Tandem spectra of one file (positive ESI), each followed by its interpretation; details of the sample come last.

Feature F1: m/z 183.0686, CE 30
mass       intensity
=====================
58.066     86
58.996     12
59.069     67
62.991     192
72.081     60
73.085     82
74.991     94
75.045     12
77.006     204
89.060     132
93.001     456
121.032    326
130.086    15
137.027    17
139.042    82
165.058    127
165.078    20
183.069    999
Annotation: Likely formula C6H14O4S ([M+H]+, ion C6H15O4S+). Estimated probability 0.91. RT 1.8 min.
Candidates for C6H14O4S [M+H]+, with the chance of each: O=S(CCO)CCOCCO (in silico) (17%); 2-(2-ethylsulfonylethoxy)ethanol, CCS(=O)(=O)CCOCCO (11%); not listed (72%)
Fragment ions: 183.069 C6H15O4S+ precursor; 165.058 C6H13O3S+ (H2O lost); 139.042 C4H11O3S+ (C2H4O lost); 121.032 C4H9O2S+ (C2H6O2 lost); 93.001 C2H5O2S+ (C4H10O2 lost); 89.060 C4H9O2+ (C2H6O2S lost); 77.006 C2H5OS+; 74.991 C2H3OS+; 62.991 CH3OS+

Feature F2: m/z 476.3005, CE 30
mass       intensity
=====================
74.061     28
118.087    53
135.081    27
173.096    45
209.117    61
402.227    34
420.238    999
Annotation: The ion is C27H42NO6+. Likely class: Benzene and substituted derivatives. Estimated probability 1.00. RT 2.0 min.
Fragment ions: 420.238 C23H34NO6+ (C4H8 lost); 209.117 C12H17O3+; 173.096 C12H13O+; 118.087 C5H12NO2+

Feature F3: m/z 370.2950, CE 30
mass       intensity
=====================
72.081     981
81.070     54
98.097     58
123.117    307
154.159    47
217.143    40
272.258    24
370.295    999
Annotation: [M+H]+ of Methyl 1,2,2,6,6-pentamethyl-4-piperidinyl sebacate (C21H39NO4); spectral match. COC(=O)CCCCCCCCC(=O)OC1CC(C)(C)N(C)C(C)(C)C1 A positional isomer or stereoisomer could give the same spectrum. RT 2.0 min.
Fragment ions: 370.295 C21H40NO4+ precursor; 154.159 C10H20N+ from *C1CC(C)(C)N(C)C(C)(C)C1; 123.117 C9H15+; 98.097 C6H12N+; 81.070 C6H9+; 72.081 C4H10N+

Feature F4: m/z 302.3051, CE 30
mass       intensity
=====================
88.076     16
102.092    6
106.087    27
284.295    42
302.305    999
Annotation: The ion is C18H40NO2+. Estimated probability 1.00. RT 2.4 min.
Fragment ions: 302.305 C18H40NO2+ precursor; 284.295 C18H38NO+ (H2O lost)

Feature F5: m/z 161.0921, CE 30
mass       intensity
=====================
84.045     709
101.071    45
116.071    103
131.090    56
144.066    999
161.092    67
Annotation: The ion is C6H13N2O3+. Likely class: Carboxylic acids and derivatives. Estimated probability 1.00. RT 2.4 min.
Fragment ions: 161.092 C6H13N2O3+ precursor; 144.066 C6H10NO3+ (NH3 lost); 116.071 C5H10NO2+ (CH3NO lost); 101.071 C4H9N2O+ (C2H4O2 lost); 84.045 C4H6NO+ (C2H7NO2 lost)

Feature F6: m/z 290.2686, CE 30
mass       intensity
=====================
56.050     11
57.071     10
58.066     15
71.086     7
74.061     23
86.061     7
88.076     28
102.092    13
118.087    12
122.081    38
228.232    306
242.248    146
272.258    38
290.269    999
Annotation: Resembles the [M+H]+ spectrum of a known compound (CCCCCCCCCCCCNC(CO)C(=O)O, m/z 274.2377); the precursor differs by +CH4. (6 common, 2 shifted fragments) Likely C16H35NO3, observed as [M+H]+. The link is tentative. RT 2.4 min.
Fragment ions: 290.269 C16H36NO3+ precursor; 272.258 C16H34NO2+ (H2O lost); 228.232 C14H30NO+ (C2H6O2 lost); 122.081 C4H12NO3+; 74.061 C3H8NO+; 71.086 C5H11+; 57.071 C4H9+; 56.050 C3H6N+

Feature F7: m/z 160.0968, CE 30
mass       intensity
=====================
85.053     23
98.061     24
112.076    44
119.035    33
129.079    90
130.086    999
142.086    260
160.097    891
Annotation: Likely formula C7H13NO3 ([M+H]+, ion C7H14NO3+). Estimated probability 0.78. RT 2.5 min.
Candidates for C7H13NO3 [M+H]+, with the chance of each: 4-(2-hydroxyethyl)morpholine-3-carbaldehyde, O=CC1COCCN1CCO (27%); not listed (73%)
Fragment ions: 160.097 C7H14NO3+ precursor; 142.086 C7H12NO2+ (H2O lost); 130.086 C6H12NO2+ (CH2O lost); 112.076 C6H10NO+ (CH4O2 lost)

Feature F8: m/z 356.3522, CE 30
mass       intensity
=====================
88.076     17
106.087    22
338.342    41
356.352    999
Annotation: The ion is C22H46NO2+. Estimated probability 1.00. RT 2.7 min.
Candidates, with the chance of each: n-oleyldiethanolamine, CCCCCCCCC=CCCCCCCCCN(CCO)CCO as [M+H]+ (24%); 16-cyclohexylhexadecanoic acid, O=C(O)CCCCCCCCCCCCCCCC1CCCCC1 as [M+NH4]+ (19%); not listed (57%)
Fragment ions: 356.352 C22H46NO2+ precursor; 338.342 C22H44NO+ (H2O lost); 106.087 C4H12NO2+; 88.076 C4H10NO+

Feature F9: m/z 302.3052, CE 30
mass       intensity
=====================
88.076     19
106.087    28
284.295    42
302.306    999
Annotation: The ion is C18H40NO2+. Estimated probability 1.00. RT 3.0 min.
Fragment ions: 302.306 C18H40NO2+ precursor; 284.295 C18H38NO+ (H2O lost)

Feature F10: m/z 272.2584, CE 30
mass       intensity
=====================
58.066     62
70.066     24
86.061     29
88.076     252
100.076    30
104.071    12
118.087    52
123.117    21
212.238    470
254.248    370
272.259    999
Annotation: The ion is C16H34NO2+. Estimated probability 1.00. RT 3.2 min.
Candidates for C16H33NO2 [M+H]+, with the chance of each: delmopinol, CCCC(CCC)CCCC1COCCN1CCO (21%); 2-[dodec-1-enyl(2-hydroxyethyl)amino]ethanol, CCCCCCCCCCC=CN(CCO)CCO (4%); not listed (75%)
Fragment ions: 272.259 C16H34NO2+ precursor; 254.248 C16H32NO+ (H2O lost); 212.238 C14H30N+ (C2H4O2 lost); 123.117 C9H15+; 118.087 C5H12NO2+; 100.076 C5H10NO+; 88.076 C4H10NO+; 86.061 C4H8NO+; 70.066 C4H8N+; 58.066 C3H8N+

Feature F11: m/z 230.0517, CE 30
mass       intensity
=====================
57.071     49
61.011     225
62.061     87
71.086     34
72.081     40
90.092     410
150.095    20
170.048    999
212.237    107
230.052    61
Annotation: The ion is C6H16NO4S2+. Estimated probability 0.95. RT 3.3 min.
Fragment ions: 230.052 C6H16NO4S2+ precursor; 170.048 C4H12NO4S+ (C2H4S lost); 90.092 C4H12NO+; 62.061 C2H8NO+; 61.011 C2H5S+; 57.071 C4H9+

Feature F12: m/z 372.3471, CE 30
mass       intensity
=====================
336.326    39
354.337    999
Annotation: Likely formula C22H45NO3 ([M+H]+, ion C22H46NO3+). Estimated probability 0.97. RT 3.5 min.
Fragment ions: 354.337 C22H44NO2+ (H2O lost)

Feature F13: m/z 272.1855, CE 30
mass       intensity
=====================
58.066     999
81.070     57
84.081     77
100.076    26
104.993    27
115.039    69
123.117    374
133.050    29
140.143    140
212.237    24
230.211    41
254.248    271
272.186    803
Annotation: Likely formula C14H25NO4 ([M+H]+, ion C14H26NO4+). Estimated probability 0.96. RT 4.2 min.
Candidates for C14H25NO4 [M+H]+, with the chance of each: COC(=O)CCC(=O)OC1CC(C)(C)NC(C)(C)C1 (25%); CC1(C)CC(OC(=O)CCCC(=O)O)CC(C)(C)N1 (23%); CC(CC(=O)OC1CC(C)(C)NC(C)(C)C1)C(=O)O (4%); not listed (48%)
Fragment ions: 272.186 C14H26NO4+ precursor; 140.143 C9H18N+; 123.117 C9H15+; 115.039 C5H7O3+; 84.081 C5H10N+; 81.070 C6H9+; 58.066 C3H8N+

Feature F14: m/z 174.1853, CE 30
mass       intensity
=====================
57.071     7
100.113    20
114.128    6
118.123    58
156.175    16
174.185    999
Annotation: The ion is C10H24NO+. Likely class: Organonitrogen compounds. Estimated probability 1.00. RT 4.2 min.
Fragment ions: 174.185 C10H24NO+ precursor; 156.175 C10H22N+ (H2O lost); 118.123 C6H16NO+ (C4H8 lost); 114.128 C7H16N+ (C3H8O lost); 100.113 C6H14N+ (C4H10O lost); 57.071 C4H9+

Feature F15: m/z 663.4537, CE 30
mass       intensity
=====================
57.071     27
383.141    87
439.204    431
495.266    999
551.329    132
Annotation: No confident match or formula. RT 4.4 min.

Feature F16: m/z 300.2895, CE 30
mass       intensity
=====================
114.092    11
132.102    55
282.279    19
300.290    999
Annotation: The ion is C18H38NO2+. Estimated probability 1.00. RT 4.4 min.
Fragment ions: 300.290 C18H38NO2+ precursor; 282.279 C18H36NO+ (H2O lost); 132.102 C6H14NO2+; 114.092 C6H12NO+

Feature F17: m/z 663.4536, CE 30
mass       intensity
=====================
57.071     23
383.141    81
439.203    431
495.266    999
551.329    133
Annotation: Unassigned. RT 4.5 min.

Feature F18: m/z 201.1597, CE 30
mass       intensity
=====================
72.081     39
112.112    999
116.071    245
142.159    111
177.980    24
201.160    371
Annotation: Likely formula C10H20N2O2 ([M+H]+, ion C10H21N2O2+). Estimated probability 0.82. RT 4.6 min.
Fragment ions: 201.160 C10H21N2O2+ precursor; 142.159 C9H20N+ (CHNO2 lost); 116.071 C5H10NO2+ (C5H11N lost); 112.112 C7H14N+ (C3H7NO2 lost)

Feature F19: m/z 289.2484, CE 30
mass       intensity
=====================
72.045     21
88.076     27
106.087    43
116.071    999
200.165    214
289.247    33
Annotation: Formula C15H32N2O3 ([M+H]+), rings plus double bonds: 1. No structure assigned. RT 4.7 min.
Fragment ions: 289.247 C15H33N2O3+ precursor; 200.165 C11H22NO2+ (C4H11NO lost); 116.071 C5H10NO2+; 106.087 C4H12NO2+

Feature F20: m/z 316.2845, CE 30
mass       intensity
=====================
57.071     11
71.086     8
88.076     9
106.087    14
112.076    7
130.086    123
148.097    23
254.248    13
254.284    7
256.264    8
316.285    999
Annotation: The ion is C18H38NO3+. Estimated probability 0.99. RT 5.1 min.
Fragment ions: 316.285 C18H38NO3+ precursor; 256.264 C16H34NO+ (C2H4O2 lost); 254.284 C17H36N+ (CH2O3 lost); 254.248 C16H32NO+ (C2H6O2 lost); 148.097 C6H14NO3+; 130.086 C6H12NO2+; 112.076 C6H10NO+; 106.087 C4H12NO2+; 88.076 C4H10NO+; 71.086 C5H11+; 57.071 C4H9+

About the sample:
Organism: Mus musculus
Instrument: Thermo Q Exactive HF-X Orbitrap
Sample metadata: extract: acetonitrile/methanol/water 4/4/2; genotype: wild type; treatment: fed (control); material: Liver; method: HILIC positive mode; chromatography: HILIC; Merck ZIC-HILIC (2.1x100 mm, 3.5 μm)
Study: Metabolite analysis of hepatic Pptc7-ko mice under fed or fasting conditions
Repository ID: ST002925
